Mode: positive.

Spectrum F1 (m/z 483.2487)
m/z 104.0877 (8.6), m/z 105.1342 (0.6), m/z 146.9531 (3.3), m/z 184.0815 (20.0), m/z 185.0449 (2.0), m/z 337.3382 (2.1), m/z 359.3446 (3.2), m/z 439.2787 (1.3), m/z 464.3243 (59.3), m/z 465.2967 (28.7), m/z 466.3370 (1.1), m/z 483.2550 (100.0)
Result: No annotation. RT = 6.9 min

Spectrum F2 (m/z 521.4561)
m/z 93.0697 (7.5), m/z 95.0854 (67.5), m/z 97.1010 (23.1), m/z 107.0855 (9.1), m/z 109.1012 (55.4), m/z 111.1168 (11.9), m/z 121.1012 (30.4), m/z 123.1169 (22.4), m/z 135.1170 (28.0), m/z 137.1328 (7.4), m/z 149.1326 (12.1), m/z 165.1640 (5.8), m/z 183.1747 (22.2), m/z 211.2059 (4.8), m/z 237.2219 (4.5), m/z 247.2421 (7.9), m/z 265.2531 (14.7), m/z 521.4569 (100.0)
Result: C33H61O4+; most likely C33H62O5 as [M+H-H2O]+. No structure assigned. Confidence 0.95. RT = 27.3 min

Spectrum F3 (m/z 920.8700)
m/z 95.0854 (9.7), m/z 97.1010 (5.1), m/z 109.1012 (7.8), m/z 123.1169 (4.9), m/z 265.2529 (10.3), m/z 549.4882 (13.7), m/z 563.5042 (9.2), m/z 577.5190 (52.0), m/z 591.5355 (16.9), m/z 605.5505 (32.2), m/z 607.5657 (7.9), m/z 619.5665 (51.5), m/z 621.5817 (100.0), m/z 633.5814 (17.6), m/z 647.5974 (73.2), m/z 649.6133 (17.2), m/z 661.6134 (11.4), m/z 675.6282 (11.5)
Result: C58H114NO6+; most likely C58H110O6 as [M+NH4]+. No structure assigned. Confidence 0.98. RT = 30.1 min

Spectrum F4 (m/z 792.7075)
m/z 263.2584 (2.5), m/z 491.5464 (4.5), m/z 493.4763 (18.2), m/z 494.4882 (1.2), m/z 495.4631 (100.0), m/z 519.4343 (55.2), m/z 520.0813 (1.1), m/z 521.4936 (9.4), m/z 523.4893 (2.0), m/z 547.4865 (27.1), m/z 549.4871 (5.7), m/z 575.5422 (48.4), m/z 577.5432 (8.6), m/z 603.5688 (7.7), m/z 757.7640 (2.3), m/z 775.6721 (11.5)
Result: Ion formula C49H94NO6+; adduct and structure open. Likely class: Glycerolipids. Confidence 1.00. RT = 26.8 min

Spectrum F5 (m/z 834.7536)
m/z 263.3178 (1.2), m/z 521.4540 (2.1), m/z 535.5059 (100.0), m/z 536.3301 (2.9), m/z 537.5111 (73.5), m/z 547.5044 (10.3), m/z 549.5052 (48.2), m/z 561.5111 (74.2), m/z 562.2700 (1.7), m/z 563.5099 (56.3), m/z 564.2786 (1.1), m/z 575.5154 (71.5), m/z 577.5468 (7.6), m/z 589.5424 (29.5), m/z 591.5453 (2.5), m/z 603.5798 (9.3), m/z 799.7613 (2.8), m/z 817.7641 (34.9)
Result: Ion formula C52H100NO6+; adduct and structure open. Confidence 1.00. RT = 27.5 min

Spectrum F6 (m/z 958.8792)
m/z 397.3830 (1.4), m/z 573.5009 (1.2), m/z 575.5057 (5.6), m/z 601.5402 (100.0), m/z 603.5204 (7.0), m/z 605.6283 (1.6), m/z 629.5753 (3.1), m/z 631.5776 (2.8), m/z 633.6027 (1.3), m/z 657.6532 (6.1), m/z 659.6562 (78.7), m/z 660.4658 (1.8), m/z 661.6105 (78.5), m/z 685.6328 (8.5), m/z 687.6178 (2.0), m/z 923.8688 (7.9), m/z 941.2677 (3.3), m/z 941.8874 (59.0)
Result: Ion formula C61H116NO6+; adduct and structure open. Confidence 0.93. RT = 29.7 min

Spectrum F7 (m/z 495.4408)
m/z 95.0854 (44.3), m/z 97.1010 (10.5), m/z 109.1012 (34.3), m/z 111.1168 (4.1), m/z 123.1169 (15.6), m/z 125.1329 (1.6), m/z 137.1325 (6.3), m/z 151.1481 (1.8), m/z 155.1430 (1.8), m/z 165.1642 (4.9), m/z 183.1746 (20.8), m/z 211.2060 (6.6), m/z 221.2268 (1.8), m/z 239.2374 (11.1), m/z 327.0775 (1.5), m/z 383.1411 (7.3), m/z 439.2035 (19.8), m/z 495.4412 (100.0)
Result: Ion formula C31H59O4+; adduct and structure open. Possibly formed in the source. Confidence 0.98. RT = 26.0 min

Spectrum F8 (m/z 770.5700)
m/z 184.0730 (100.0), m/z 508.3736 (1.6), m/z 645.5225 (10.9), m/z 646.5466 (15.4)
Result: Ion formula probably C43H81NO8P+. RT = 18.3 min

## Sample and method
Acquired on: LTQ Velos ETD
Run type: pooled QC
Method: LC-MS/MS lipidomics positive mode
Data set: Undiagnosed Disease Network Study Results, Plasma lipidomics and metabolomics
